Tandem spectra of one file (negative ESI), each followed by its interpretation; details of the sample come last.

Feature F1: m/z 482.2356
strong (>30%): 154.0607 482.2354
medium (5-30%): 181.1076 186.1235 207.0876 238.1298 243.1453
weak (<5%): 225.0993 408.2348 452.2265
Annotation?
Ion C20H32N7O7-, likely [M-H]- of C20H33N7O7; structure open. Class: Polypeptides. Retention time: 551 s. CE 30.
Annotated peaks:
154.0607: C6H8N3O2-
186.1235: C8H16N3O2-
207.0876: C9H11N4O2-
238.1298: C10H16N5O2-
408.2348: C18H30N7O4-
482.2354: C20H32N7O7- (precursor)

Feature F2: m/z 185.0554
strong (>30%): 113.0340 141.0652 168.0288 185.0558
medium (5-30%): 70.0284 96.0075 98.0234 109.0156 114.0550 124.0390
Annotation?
Ion formula probably C7H9N2O4-. Class: Carboxylic acids and derivatives. Possibly formed in the source. Retention time: 556 s. CE 30.
Annotated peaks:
70.0284: C3H4NO-
96.0075: C4H2NO2-
98.0234: C4H4NO2-
113.0340: C4H5N2O2-
114.0550: C5H8NO2-
124.0390: C6H6NO2-
141.0652: C6H9N2O2-
168.0288: C7H6NO4-
185.0558: C7H9N2O4- (precursor)

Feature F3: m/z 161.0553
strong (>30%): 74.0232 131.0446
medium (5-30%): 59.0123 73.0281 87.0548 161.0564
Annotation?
C5H10N2O4, seen as [M-H]-. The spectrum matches Serylglycine, NC(CO)C(=O)NCC(=O)O (MSI level 2). (Organic acids and derivatives > Carboxylic acids and derivatives). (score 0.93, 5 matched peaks). Retention time: 557 s. CE 30.
Annotated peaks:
74.0232: C2H4NO2- glycinate
87.0548: C3H7N2O-
131.0446: C4H7N2O3-
161.0564: C5H9N2O4- (precursor)

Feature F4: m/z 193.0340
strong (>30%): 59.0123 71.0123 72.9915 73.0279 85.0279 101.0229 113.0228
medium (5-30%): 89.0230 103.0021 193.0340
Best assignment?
The ion is C6H9O7-. Class: Organooxygen compounds. Retention time: 559 s. CE 30.
Annotated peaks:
59.0123: C2H3O2-
71.0123: C3H3O2-
72.9915: C2HO3-
73.0279: C3H5O2-
85.0279: C4H5O2-
89.0230: C3H5O3-
101.0229: C4H5O3-
103.0021: C3H3O4-
113.0228: C5H5O3-
193.0340: C6H9O7- (precursor)

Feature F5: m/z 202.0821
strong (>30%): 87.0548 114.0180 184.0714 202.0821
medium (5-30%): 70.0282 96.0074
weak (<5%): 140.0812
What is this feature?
The ion is C7H12N3O4-. Class: Carboxylic acids and derivatives. Retention time: 559 s. CE 30.
Annotated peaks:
70.0282: C3H4NO-
87.0548: C3H7N2O-
96.0074: C4H2NO2-
114.0180: C4H4NO3-
140.0812: C6H10N3O-
184.0714: C7H10N3O3-
202.0821: C7H12N3O4- (precursor)

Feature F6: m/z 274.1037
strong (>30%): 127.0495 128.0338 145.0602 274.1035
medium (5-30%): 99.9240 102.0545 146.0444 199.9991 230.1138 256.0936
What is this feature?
The ion is C10H16N3O6-. Class: Carboxylic acids and derivatives. Retention time: 559 s. CE 30.
Annotated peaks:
102.0545: C4H8NO2-
127.0495: C5H7N2O2-
128.0338: C5H6NO3-
145.0602: C5H9N2O3-
146.0444: C5H8NO4-
230.1138: C9H16N3O4-
256.0936: C10H14N3O5-
274.1035: C10H16N3O6- (precursor)

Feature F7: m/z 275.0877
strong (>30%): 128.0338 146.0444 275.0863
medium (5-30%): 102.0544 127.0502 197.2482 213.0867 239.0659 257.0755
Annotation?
The ion is C10H15N2O7-. Class: Carboxylic acids and derivatives. Retention time: 559 s. CE 30.
Annotated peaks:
102.0544: C4H8NO2-
127.0502: C5H7N2O2-
128.0338: C5H6NO3-
146.0444: C5H8NO4-
213.0867: C9H13N2O4-
239.0659: C10H11N2O5-
257.0755: C10H13N2O6-
275.0863: C10H15N2O7- (precursor)

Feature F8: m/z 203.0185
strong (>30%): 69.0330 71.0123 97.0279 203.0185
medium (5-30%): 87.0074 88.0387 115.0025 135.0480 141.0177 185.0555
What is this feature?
Ion C7H7O7-, likely [M-H]- of C7H8O7; structure open. Retention time: 561 s. CE 30.
Annotated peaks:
69.0330: C4H5O-
71.0123: C3H3O2-
87.0074: C3H3O3-
97.0279: C5H5O2-
115.0025: C4H3O4-
141.0177: C6H5O4-
203.0185: C7H7O7- (precursor)
Structure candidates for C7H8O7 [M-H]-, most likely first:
O=C(O)CC(O)C1OC(=O)C(O)=C1O (24%)
Daucic acid, O=C(O)C1=CC(O)C(O)C(C(=O)O)O1 (12%)
something else (64%)

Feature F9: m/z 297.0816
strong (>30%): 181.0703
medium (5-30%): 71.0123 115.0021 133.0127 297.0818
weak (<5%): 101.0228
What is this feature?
Ion C10H17O10-, likely [M-H]- of C10H18O10; structure open. Retention time: 562 s. CE 30.
Annotated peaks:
71.0123: C3H3O2-
101.0228: C4H5O3-
115.0021: C4H3O4-
133.0127: C4H5O5-
181.0703: C6H13O6-
297.0818: C10H17O10- (precursor)
Structure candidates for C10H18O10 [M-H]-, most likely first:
O=C(O)CC(OCC(O)C(O)C(O)C(O)CO)C(=O)O (25%)
O=C(O)CC(O)C(=O)OCC(O)C(O)C(O)C(O)CO (22%)
O=C(CC(O)C(=O)O)OCC(O)C(O)C(O)C(O)CO (11%)
something else (42%)

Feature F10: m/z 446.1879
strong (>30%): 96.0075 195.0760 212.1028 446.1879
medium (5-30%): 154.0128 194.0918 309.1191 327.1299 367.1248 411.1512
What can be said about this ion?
Ion C17H28N5O9-, likely [M-H]- of C17H29N5O9; structure open. Class: Polypeptides. Retention time: 562 s. CE 30.
Annotated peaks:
96.0075: C4H2NO2-
154.0128: C6H4NO4-
194.0918: C9H12N3O2-
195.0760: C9H11N2O3-
212.1028: C9H14N3O3-
309.1191: C13H17N4O5-
367.1248: C15H19N4O7-
411.1512: C17H23N4O8-
446.1879: C17H28N5O9- (precursor)

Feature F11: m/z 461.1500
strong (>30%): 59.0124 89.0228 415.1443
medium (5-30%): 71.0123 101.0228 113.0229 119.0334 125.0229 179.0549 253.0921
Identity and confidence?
The ion is C16H29O15-. Class: Glycerolipids. Retention time: 563 s. CE 30.
Annotated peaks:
59.0124: C2H3O2-
71.0123: C3H3O2-
89.0228: C3H5O3-
101.0228: C4H5O3-
113.0229: C5H5O3-
119.0334: C4H7O4-
125.0229: C6H5O3-
179.0549: C6H11O6-
253.0921: C9H17O8-
415.1443: C15H27O13-

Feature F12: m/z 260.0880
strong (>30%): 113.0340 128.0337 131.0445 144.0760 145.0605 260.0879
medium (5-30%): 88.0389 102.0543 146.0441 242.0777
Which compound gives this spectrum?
Ion C9H14N3O6-, likely [M-H]- of C9H15N3O6; structure open. Retention time: 564 s. CE 30.
Annotated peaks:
88.0389: C3H6NO2-
102.0543: C4H8NO2-
113.0340: C4H5N2O2-
128.0337: C5H6NO3-
131.0445: C4H7N2O3-
144.0760: C5H10N3O2-
145.0605: C5H9N2O3-
146.0441: C5H8NO4-
242.0777: C9H12N3O5-
260.0879: C9H14N3O6- (precursor)
Structure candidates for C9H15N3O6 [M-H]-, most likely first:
Gly-Gly-Glu, NCC(=O)NCC(=O)NC(CCC(=O)O)C(=O)O (6%)
Asn-Glu, NC(=O)CC(N)C(=O)NC(CCC(=O)O)C(=O)O (4%)
something else (90%)

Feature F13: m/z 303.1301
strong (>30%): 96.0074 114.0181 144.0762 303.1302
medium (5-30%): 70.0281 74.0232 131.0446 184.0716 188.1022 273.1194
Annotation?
Ion C11H19N4O6-, likely [M-H]- of C11H20N4O6; structure open. Retention time: 566 s. CE 30.
Annotated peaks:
70.0281: C3H4NO-
74.0232: C2H4NO2-
96.0074: C4H2NO2-
114.0181: C4H4NO3-
131.0446: C4H7N2O3-
144.0762: C5H10N3O2-
184.0716: C7H10N3O3-
188.1022: C7H14N3O3-
273.1194: C10H17N4O5-
303.1302: C11H19N4O6- (precursor)
Structure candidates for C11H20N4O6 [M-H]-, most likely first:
Thr-Ala-Asn, CC(NC(=O)C(N)C(C)O)C(=O)NC(CC(N)=O)C(=O)O (17%)
Ala-Thr-Asn, CC(N)C(=O)NC(C(=O)NC(CC(N)=O)C(=O)O)C(C)O (8%)
something else (75%)

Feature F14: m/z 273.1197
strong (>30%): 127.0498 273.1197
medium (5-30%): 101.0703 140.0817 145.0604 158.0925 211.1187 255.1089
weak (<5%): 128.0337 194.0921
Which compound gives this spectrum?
The ion is C10H17N4O5-. Class: Carboxylic acids and derivatives. Retention time: 566 s. CE 30.
Annotated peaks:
101.0703: C4H9N2O-
127.0498: C5H7N2O2-
128.0337: C5H6NO3-
140.0817: C6H10N3O-
145.0604: C5H9N2O3-
158.0925: C6H12N3O2-
194.0921: C9H12N3O2-
211.1187: C9H15N4O2-
255.1089: C10H15N4O4-
273.1197: C10H17N4O5- (precursor)

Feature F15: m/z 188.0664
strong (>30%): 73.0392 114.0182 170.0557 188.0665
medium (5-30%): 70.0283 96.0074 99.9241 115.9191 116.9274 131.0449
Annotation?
The ion is C6H10N3O4-. Class: Carboxylic acids and derivatives. Possibly formed in the source. Retention time: 571 s. CE 30.
Annotated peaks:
70.0283: C3H4NO-
73.0392: C2H5N2O-
96.0074: C4H2NO2-
114.0182: C4H4NO3-
131.0449: C4H7N2O3-
170.0557: C6H8N3O3-
188.0665: C6H10N3O4- (precursor)

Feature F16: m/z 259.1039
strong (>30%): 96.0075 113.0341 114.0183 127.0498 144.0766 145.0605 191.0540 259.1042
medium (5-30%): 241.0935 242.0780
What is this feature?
Ion C9H15N4O5-, likely [M-H]- of C9H16N4O5; structure open. Class: Carboxylic acids and derivatives. Retention time: 573 s. CE 30.
Annotated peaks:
96.0075: C4H2NO2-
113.0341: C4H5N2O2-
114.0183: C4H4NO3-
127.0498: C5H7N2O2-
144.0766: C5H10N3O2-
145.0605: C5H9N2O3-
191.0540: C8H7N4O2-
241.0935: C9H13N4O4-
242.0780: C9H12N3O5-
259.1042: C9H15N4O5- (precursor)
Structure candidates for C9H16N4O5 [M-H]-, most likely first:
Asn-Gln, NC(=O)CCC(NC(=O)C(N)CC(N)=O)C(=O)O (7%)
Glutaminyl-asparagine, NC(=O)CCC(N)C(=O)NC(CC(N)=O)C(=O)O (5%)
something else (88%)

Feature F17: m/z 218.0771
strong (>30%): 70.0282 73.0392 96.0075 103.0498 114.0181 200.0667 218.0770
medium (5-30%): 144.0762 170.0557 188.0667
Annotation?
The ion is C7H12N3O5-. Class: Carboxylic acids and derivatives. Retention time: 577 s. CE 30.
Annotated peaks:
70.0282: C3H4NO-
73.0392: C2H5N2O-
96.0075: C4H2NO2-
103.0498: C3H7N2O2-
114.0181: C4H4NO3-
144.0762: C5H10N3O2-
170.0557: C6H8N3O3-
188.0667: C6H10N3O4-
200.0667: C7H10N3O4-
218.0770: C7H12N3O5- (precursor)

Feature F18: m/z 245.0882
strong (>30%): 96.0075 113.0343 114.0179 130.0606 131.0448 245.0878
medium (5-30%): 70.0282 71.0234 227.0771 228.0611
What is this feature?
The ion is C8H13N4O5-. Class: Carboxylic acids and derivatives. Retention time: 579 s. CE 30.
Annotated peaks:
70.0282: C3H4NO-
71.0234: C2H3N2O-
96.0075: C4H2NO2-
113.0343: C4H5N2O2-
114.0179: C4H4NO3-
130.0606: C4H8N3O2-
131.0448: C4H7N2O3-
227.0771: C8H11N4O4-
228.0611: C8H10N3O5-
245.0878: C8H13N4O5- (precursor)

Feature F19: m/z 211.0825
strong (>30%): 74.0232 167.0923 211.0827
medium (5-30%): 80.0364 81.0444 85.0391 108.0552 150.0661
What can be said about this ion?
The ion is C8H11N4O3-. Class: Carboxylic acids and derivatives. Retention time: 579 s. CE 30.
Annotated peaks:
74.0232: C2H4NO2-
81.0444: C4H5N2-
85.0391: C3H5N2O-
108.0552: C5H6N3-
150.0661: C7H8N3O-
167.0923: C7H11N4O-
211.0827: C8H11N4O3- (precursor)

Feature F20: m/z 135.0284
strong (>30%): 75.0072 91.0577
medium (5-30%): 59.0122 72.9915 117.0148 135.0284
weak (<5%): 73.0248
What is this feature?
[M-H]- of Threonic acid (C4H8O5); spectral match. O=C(O)C(O)C(O)CO. Compound class: Organic oxygen compounds > Organooxygen compounds. Retention time: 580 s. CE 30.
Annotated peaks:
59.0122: C2H3O2- acetate or sugar cross-ring ion
72.9915: C2HO3-
75.0072: C2H3O3-
135.0284: C4H7O5- (precursor)

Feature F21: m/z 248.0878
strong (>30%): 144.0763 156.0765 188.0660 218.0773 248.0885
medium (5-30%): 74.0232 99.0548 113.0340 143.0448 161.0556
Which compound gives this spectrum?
The ion is C8H14N3O6-. Class: Polypeptides. Retention time: 580 s. CE 30.
Annotated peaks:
74.0232: C2H4NO2-
99.0548: C4H7N2O-
113.0340: C4H5N2O2-
143.0448: C5H7N2O3-
144.0763: C5H10N3O2-
156.0765: C6H10N3O2-
161.0556: C5H9N2O4-
188.0660: C6H10N3O4-
218.0773: C7H12N3O5-
248.0885: C8H14N3O6- (precursor)

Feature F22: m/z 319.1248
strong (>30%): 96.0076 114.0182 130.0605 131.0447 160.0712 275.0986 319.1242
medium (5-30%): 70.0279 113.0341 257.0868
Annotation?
Ion C11H19N4O7-, likely [M-H]- of C11H20N4O7; structure open. Class: Polypeptides. Retention time: 580 s. CE 30.
Annotated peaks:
96.0076: C4H2NO2-
113.0341: C4H5N2O2-
114.0182: C4H4NO3-
130.0605: C4H8N3O2-
131.0447: C4H7N2O3-
160.0712: C5H10N3O3-
257.0868: C9H13N4O5-
319.1242: C11H19N4O7- (precursor)
Structure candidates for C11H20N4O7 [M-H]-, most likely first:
Ser-Thr-Asn, CC(O)C(NC(=O)C(N)CO)C(=O)NC(CC(N)=O)C(=O)O (44%)
Thr-Ser-Asn, CC(O)C(N)C(=O)NC(CO)C(=O)NC(CC(N)=O)C(=O)O (4%)
something else (52%)

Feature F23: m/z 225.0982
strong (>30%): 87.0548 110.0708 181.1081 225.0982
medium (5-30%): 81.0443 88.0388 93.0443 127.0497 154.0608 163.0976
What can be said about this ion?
Ion C9H13N4O3-, likely [M-H]- of C9H14N4O3; structure open. Class: Carboxylic acids and derivatives. Retention time: 581 s. CE 30.
Annotated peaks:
81.0443: C4H5N2-
87.0548: C3H7N2O-
88.0388: C3H6NO2-
93.0443: C5H5N2-
110.0708: C5H8N3-
127.0497: C5H7N2O2-
154.0608: C6H8N3O2-
163.0976: C8H11N4-
181.1081: C8H13N4O-
225.0982: C9H13N4O3- (precursor)
Structure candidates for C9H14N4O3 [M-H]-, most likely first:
Alanylhistidine, CC(N)C(=O)NC(Cc1cnc[nH]1)C(=O)O (42%)
Carnosine, NCCC(=O)NC(Cc1cnc[nH]1)C(=O)O (34%)
something else (24%)

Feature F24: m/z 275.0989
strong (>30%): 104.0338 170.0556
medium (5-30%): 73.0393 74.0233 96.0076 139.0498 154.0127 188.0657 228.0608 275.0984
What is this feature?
The ion is C9H15N4O6-. Class: Polypeptides. Retention time: 582 s. CE 30.
Annotated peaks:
73.0393: C2H5N2O-
74.0233: C2H4NO2-
96.0076: C4H2NO2-
104.0338: C3H6NO3-
139.0498: C6H7N2O2-
154.0127: C6H4NO4-
170.0556: C6H8N3O3-
188.0657: C6H10N3O4-
228.0608: C8H10N3O5-
275.0984: C9H15N4O6- (precursor)

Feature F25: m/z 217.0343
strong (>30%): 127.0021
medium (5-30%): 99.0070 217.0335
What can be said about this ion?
The ion is C8H9O7-. Retention time: 583 s. CE 30.
Annotated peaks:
99.0070: C4H3O3-
127.0021: C5H3O4-
217.0335: C8H9O7- (precursor)
Structure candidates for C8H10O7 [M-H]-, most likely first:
3-ethoxycarbonyl-3-hydroxy-5-oxooxolane-2-carboxylic acid, CCOC(=O)C1(O)CC(=O)OC1C(=O)O (13%)
CCOC(=O)C(O)C1OC(=O)C(O)=C1O (4%)
CC(=O)C1(O)c2ooc2OC(CO)C1O (4%)
something else (79%)

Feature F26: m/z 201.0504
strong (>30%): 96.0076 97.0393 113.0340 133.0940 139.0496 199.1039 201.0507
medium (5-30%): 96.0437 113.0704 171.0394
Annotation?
Ion formula probably C7H9N2O5-. Retention time: 584 s. CE 30.
Annotated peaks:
96.0076: C4H2NO2-
96.0437: C5H6NO-
97.0393: C4H5N2O-
113.0340: C4H5N2O2-
113.0704: C5H9N2O-
139.0496: C6H7N2O2-
171.0394: C6H7N2O4-
201.0507: C7H9N2O5- (precursor)

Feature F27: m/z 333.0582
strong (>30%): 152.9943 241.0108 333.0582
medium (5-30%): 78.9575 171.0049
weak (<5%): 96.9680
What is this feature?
Ion C9H18O11P-, likely [M-H]- of C9H19O11P; structure open. Class: Glycerophospholipids. Retention time: 594 s. CE 30.
Annotated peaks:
78.9575: O3P-
96.9680: H2O4P-
152.9943: C3H6O5P-
171.0049: C3H8O6P-
241.0108: C6H10O8P-
333.0582: C9H18O11P- (precursor)
Structure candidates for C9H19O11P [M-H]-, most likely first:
Glycerylphosphoinositol, O=P(O)(OCC(O)CO)OC1C(O)C(O)C(O)C(O)C1O (49%)
O=P(O)(OCC(O)CO)OC1OC(CO)C(O)C(O)C1O (7%)
O=P(O)(OC(CO)CO)OC1C(O)C(O)C(O)C(O)C1O (in silico) (3%)
something else (41%)

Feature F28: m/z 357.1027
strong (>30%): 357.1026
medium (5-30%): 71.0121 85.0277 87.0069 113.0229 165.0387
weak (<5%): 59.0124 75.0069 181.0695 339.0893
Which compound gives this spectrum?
Ion C12H21O12-, likely [M-H]- of C12H22O12; structure open. Retention time: 597 s. CE 30.
Annotated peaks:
59.0124: C2H3O2-
71.0121: C3H3O2-
75.0069: C2H3O3-
85.0277: C4H5O2-
87.0069: C3H3O3-
113.0229: C5H5O3-
165.0387: C5H9O6-
181.0695: C6H13O6-
339.0893: C12H19O11-
357.1026: C12H21O12- (precursor)

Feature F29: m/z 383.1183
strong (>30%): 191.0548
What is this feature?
The ion is C14H23O12-. Retention time: 601 s. CE 30.
Annotated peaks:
191.0548: C7H11O6-

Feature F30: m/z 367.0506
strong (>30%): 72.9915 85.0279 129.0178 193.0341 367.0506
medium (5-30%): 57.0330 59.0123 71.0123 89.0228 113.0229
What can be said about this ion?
Ion C12H15O13-, likely [M-H]- of C12H16O13; structure open. Retention time: 602 s. CE 30.
Annotated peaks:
57.0330: C3H5O-
59.0123: C2H3O2-
71.0123: C3H3O2-
72.9915: C2HO3-
85.0279: C4H5O2-
89.0228: C3H5O3-
113.0229: C5H5O3-
129.0178: C5H5O4-
193.0341: C6H9O7-
367.0506: C12H15O13- (precursor)

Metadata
Organism: Homo sapiens
MS platform: Thermo Q Exactive Plus Orbitrap
Material: jejunum lumen supernatant
Time: time point 8
Method: HILIC, negative mode
Sample metadata: factor: Time point 8
Study: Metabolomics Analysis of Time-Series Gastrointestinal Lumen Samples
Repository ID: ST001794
